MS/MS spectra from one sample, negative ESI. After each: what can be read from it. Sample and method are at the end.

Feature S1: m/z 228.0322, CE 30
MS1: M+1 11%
MAIN PEAKS [10-100%]: m/z 60.976 [CHOS-]	126.000	98.006 [C4H4NS-]	72.976 [C2HOS-]	65.999 [C3NO-]	83.987	134.026	149.998	61.988	107.989	140.023	90.037	42.001
OTHER PEAKS [0-10%]: m/z 150.007
-> Composition C9H10NO4S-; not identified further. RT 98 s.

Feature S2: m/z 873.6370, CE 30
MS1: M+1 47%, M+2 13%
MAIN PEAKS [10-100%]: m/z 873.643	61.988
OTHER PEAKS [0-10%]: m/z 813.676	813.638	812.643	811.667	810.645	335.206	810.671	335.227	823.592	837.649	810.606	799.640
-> Not annotated. RT 101 s.

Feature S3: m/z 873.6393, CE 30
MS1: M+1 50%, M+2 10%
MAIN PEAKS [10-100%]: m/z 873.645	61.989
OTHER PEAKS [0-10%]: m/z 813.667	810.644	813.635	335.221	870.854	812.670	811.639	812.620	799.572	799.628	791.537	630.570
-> No annotation. RT 102 s.

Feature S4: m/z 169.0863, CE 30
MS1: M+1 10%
MAIN PEAKS [10-100%]: m/z 95.049 [C6H7O- (C3H6O2 lost)]	69.035 [C4H5O-]	97.068	59.014 [C2H3O2-]	43.020	151.080	41.004 [C2HO-]	57.034 [C3H5O-]
-> Composition C9H13O3-; not identified further. RT 103 s.

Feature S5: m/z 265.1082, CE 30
MAIN PEAKS [10-100%]: m/z 96.960 [HO4S-]
OTHER PEAKS [0-10%]: m/z 169.090	59.016	79.959	61.989
-> C11H21O5S-; most likely C11H22O5S as [M-H]-. No structure assigned. RT 103 s.
Chance of each structure for C11H22O5S [M-H]-: 3-oxoundecyl hydrogen sulfate, CCCCCCCCC(=O)CCOS(=O)(=O)O: 0.13; not listed: 0.87

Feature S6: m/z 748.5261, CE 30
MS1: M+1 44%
MAIN PEAKS [10-100%]: m/z 748.527 [C43H75NO7P- (precursor)]	301.217 [C20H29O2-]	303.232 [C20H31O2-]
OTHER PEAKS [0-10%]: m/z 722.519	464.307 [C27H45O4P-•]	722.479	444.288 [C23H43NO5P-]	257.223
-> C43H75NO7P-; most likely C43H76NO7P as [M-H]-. No structure assigned. RT 103 s.

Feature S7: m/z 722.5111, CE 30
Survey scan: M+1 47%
MAIN PEAKS [10-100%]: m/z 722.515 [C41H73NO7P- (precursor)]	303.233 [C20H31O2-]
OTHER PEAKS [0-10%]: m/z 436.282 [C21H43NO6P-]	259.243	418.272
-> C41H73NO7P-; most likely C41H74NO7P as [M-H]-. No structure assigned. RT 105 s.

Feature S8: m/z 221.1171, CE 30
MAIN PEAKS [10-100%]: m/z 59.014 [C2H3O2-]	71.013 [C3H3O2-]
OTHER PEAKS [0-10%]: m/z 97.030 [C5H5O2-]	69.035 [C4H5O-]	113.024	57.034	161.041	87.008	83.016	44.999	79.019	43.019	95.012	41.004
-> Composition C13H17O3-; not identified further. RT 105 s.

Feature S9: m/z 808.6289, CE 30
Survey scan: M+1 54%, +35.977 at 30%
MAIN PEAKS [10-100%]: m/z 808.635 [C47H86NO9- (precursor)]
OTHER PEAKS [0-10%]: m/z 628.569 [C41H74NO3-]	646.572	179.058 [C9H9NO3-•]	806.088
-> C47H86NO9-; most likely C47H87NO9 as [M-H]-. No structure assigned. RT 108 s.

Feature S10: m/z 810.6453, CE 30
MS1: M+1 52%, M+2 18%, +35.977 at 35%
MAIN PEAKS [10-100%]: m/z 810.648 [C47H88NO9- (precursor)]
OTHER PEAKS [0-10%]: m/z 630.583 [C41H76NO3-]	648.592 [C41H78NO4-]	808.622	119.034 [C4H7O4-]	89.024 [C3H5O3-]	179.054
-> [M-H]- of HexCer 41:2;O3, C47H89NO9. RT 108 s.

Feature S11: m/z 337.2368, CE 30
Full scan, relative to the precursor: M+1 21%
MAIN PEAKS [10-100%]: m/z 319.228 [C20H31O3- (H2O lost)]
OTHER PEAKS [0-10%]: m/z 275.238 [C19H31O- (CH2O3 lost)]	319.280	275.228	61.988	135.079	125.062
-> Composition C20H33O4-; not identified further. RT 108 s.

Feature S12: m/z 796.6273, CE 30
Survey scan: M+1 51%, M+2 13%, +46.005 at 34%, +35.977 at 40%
MAIN PEAKS [10-100%]: m/z 796.631 [C46H86NO9- (precursor)]
OTHER PEAKS [0-10%]: m/z 616.566 [C40H74NO3-]	634.578 [C40H76NO4-]	179.053
-> C46H86NO9-; most likely C46H87NO9 as [M-H]-. No structure assigned. RT 110 s.

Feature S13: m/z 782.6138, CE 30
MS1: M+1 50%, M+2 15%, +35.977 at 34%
MAIN PEAKS [10-100%]: m/z 782.615 [C45H84NO9- (precursor)]
OTHER PEAKS [0-10%]: m/z 602.551 [C39H72NO3-]	620.566 [C39H74NO4-]	119.035 [C4H7O4-]	179.056 [C6H11O6-]	89.024 [C3H5O3-]
-> [M-H]- of HexCer 39:2;O3, C45H85NO9. RT 110 s.

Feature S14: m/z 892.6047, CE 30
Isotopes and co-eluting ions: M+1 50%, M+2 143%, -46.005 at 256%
MAIN PEAKS [10-100%]: m/z 818.567 [C47H81NO8P- (C3H6O2 lost)]
OTHER PEAKS [0-10%]: m/z 892.612 [C50H87NO10P- (precursor)]	794.578	794.546	833.534	832.620	808.644	773.503	327.239
-> Composition C50H87NO10P-; not identified further. RT 112 s.

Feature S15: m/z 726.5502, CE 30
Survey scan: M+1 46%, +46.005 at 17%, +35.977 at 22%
MAIN PEAKS [10-100%]: m/z 726.553 [C41H76NO9- (precursor)]	546.492 [C35H64NO3-]
OTHER PEAKS [0-10%]: m/z 564.493 [C39H64O2-•]	89.024 [C3H5O3-]	119.036 [C4H7O4-]	179.058	59.015 [C2H3O2-]
-> C41H76NO9-; most likely C41H77NO9 as [M-H]-. No structure assigned. RT 113 s.

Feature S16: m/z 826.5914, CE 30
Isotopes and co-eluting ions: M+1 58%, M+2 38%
MAIN PEAKS [10-100%]: m/z 752.561 [C43H79NO7P- (C3H6O2 lost)]
OTHER PEAKS [0-10%]: m/z 826.598 [C46H85NO9P- (precursor)]	303.232 [C20H31O2-]	764.556	705.482
-> C46H85NO9P-; most likely C44H82NO7P as [M+CH3COO]-. No structure assigned. Class: Glycerophospholipids. RT 114 s.

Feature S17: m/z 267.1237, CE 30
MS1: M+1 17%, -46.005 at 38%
MAIN PEAKS [10-100%]: m/z 87.009 [C3H3O3-]	98.957	59.014 [C2H3O2-]	97.028	137.059	83.051 [C5H7O-]	81.035 [C5H5O-]
OTHER PEAKS [0-10%]: m/z 111.044	111.052	69.034 [C4H5O-]	43.021	109.072
-> Composition C14H19O5-; not identified further. Another ion of the same compound would help confirm this. RT 115 s.

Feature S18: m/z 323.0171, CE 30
MAIN PEAKS [10-100%]: m/z 111.019 [C4H3N2O2-]	210.987	210.998	96.957
OTHER PEAKS [0-10%]: m/z 59.015 [C2H3O2-]	227.167
-> Composition C9H11N2O9S-; not identified further. RT 115 s.

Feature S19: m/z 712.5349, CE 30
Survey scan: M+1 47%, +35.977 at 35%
MAIN PEAKS [10-100%]: m/z 712.535 [C40H74NO9- (precursor)]	532.471 [C34H62NO3-]
OTHER PEAKS [0-10%]: m/z 550.479	89.024 [C3H5O3-]	179.054	119.036 [C4H7O4-]	509.455 [C32H61O4-]
-> C40H74NO9-; most likely C40H75NO9 as [M-H]-. No structure assigned. RT 115 s.

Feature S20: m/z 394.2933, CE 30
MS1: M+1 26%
MAIN PEAKS [10-100%]: m/z 364.284 [C22H38NO3- (CH2O lost)]	332.296 [C22H38NO- (CH2O3 lost)]	346.271	74.023	394.298 [C23H40NO4- (precursor)]	320.292
OTHER PEAKS [0-10%]: m/z 289.254 [C20H33O-]	104.037	320.305	318.280	289.240	307.265	60.996	332.321
-> C23H40NO4-; most likely C23H41NO4 as [M-H]-. No structure assigned. RT 118 s.

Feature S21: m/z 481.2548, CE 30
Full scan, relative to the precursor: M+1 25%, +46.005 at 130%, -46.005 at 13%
MAIN PEAKS [10-100%]: m/z 283.261	255.233 [C16H31O2-]	245.042 [C6H14O8P-]	253.219 [C16H29O2-]	152.995 [C3H6O5P-]	284.267	463.263
-> lysophosphatidylglycerol; LPG 16:1; C22H43O9P; [M-H]-. RT 118 s.

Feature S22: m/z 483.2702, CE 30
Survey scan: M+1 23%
MAIN PEAKS [10-100%]: m/z 255.232 [C16H31O2-]	483.265	152.996 [C3H6O5P-]
OTHER PEAKS [0-10%]: m/z 227.020	245.041	419.071	145.013	112.983	359.042	285.267
-> lysophosphatidylglycerol; LPG 16:0; C22H45O9P; [M-H]-. Branching and the place of the chain on the backbone are not determined. RT 119 s.

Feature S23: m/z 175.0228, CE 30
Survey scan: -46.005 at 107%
MAIN PEAKS [10-100%]: m/z 44.999 [CHO2-]	59.015 [C2H3O2-]	57.034 [C3H5O-]	87.010	131.033	43.023	159.035	41.004 [C2HO-]	67.018 [C4H3O-]	159.030
-> Composition C6H7O6-; not identified further. RT 121 s.

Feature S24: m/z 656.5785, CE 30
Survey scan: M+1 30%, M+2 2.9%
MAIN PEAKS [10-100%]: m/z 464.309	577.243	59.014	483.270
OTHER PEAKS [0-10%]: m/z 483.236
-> No annotation. RT 122 s.

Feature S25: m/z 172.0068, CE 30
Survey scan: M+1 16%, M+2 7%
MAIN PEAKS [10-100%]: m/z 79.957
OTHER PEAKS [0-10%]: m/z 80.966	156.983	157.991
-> C6H6NO3S-; most likely C6H7NO3S as [M-H]-. No structure assigned. RT 123 s.
Chance of each structure for C6H7NO3S [M-H]-: Metanilic acid, Nc1cccc(S(=O)(=O)O)c1: 0.31; Sulfanilic acid, Nc1ccc(S(=O)(=O)O)cc1: 0.17; Aniline-2-sulfonic acid, Nc1ccccc1S(=O)(=O)O: 0.11; 7-azabicyclo[2.2.1]hepta-2,5-diene-2-sulfonic acid, O=S(=O)(O)C1=CC2C=CC1N2: 0.03; not listed: 0.38

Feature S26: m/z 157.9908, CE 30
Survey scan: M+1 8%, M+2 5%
MAIN PEAKS [10-100%]: m/z 79.958	94.030 [C5H4NO- (O2S lost)]	157.994
OTHER PEAKS [0-10%]: m/z 61.990
-> C5H4NO3S-; most likely C5H5NO3S as [M-H]-. No structure assigned. RT 125 s.
Chance of each structure for C5H5NO3S [M-H]-: pyridine-3-sulfonic acid, O=S(=O)(O)c1cccnc1: 0.21; pyridine-2-sulfonic acid, O=S(=O)(O)c1ccccn1: 0.06; pyridine-4-sulfonic acid, O=S(=O)(O)c1ccncc1: 0.05; not listed: 0.68

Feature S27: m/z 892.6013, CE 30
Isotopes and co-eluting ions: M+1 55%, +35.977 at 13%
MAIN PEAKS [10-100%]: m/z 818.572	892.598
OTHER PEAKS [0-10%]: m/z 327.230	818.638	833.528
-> [M+CH3COO]- of PC 40:6, C48H84NO8P. RT 135 s.

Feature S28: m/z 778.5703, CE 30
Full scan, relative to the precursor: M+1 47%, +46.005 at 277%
MAIN PEAKS [10-100%]: m/z 778.575 [C45H81NO7P- (precursor)]	750.543 [C43H77NO7P- (C2H4 lost)]	331.262 [C22H35O2-]
OTHER PEAKS [0-10%]: m/z 303.234 [C20H31O2-]	464.314 [C23H47NO6P-]	301.215 [C20H29O2-]
-> C45H81NO7P-; most likely C45H82NO7P as [M-H]-. No structure assigned. RT 136 s.

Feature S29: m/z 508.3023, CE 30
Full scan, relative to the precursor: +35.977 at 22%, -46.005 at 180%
MAIN PEAKS [10-100%]: m/z 283.266 [C18H35O2-]	508.305 [C24H47NO8P- (precursor)]	152.997 [C3H6O5P-]
OTHER PEAKS [0-10%]: m/z 224.041
-> Composition C24H47NO8P-; not identified further. RT 137 s.

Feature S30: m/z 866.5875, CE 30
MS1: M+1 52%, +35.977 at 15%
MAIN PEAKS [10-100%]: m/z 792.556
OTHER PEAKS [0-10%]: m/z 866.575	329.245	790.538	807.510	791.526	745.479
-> Composition C46H86NNaO10P-; not identified further. Another ion of the same compound would help confirm this. RT 138 s.

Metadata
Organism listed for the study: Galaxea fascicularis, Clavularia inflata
Instrument: ABI Sciex 6600 TripleTOF
Study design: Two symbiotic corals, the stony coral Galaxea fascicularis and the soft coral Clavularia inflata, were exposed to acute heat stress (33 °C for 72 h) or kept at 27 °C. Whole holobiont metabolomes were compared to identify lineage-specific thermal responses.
Sample: time: 72 h; method: HILIC, negative mode; treatment: control (27 °C); material: whole coral holobiont; chromatography: HILIC; ACQUITY UPLC BEH Amide (100 x 2.1mm,1.7um)
Data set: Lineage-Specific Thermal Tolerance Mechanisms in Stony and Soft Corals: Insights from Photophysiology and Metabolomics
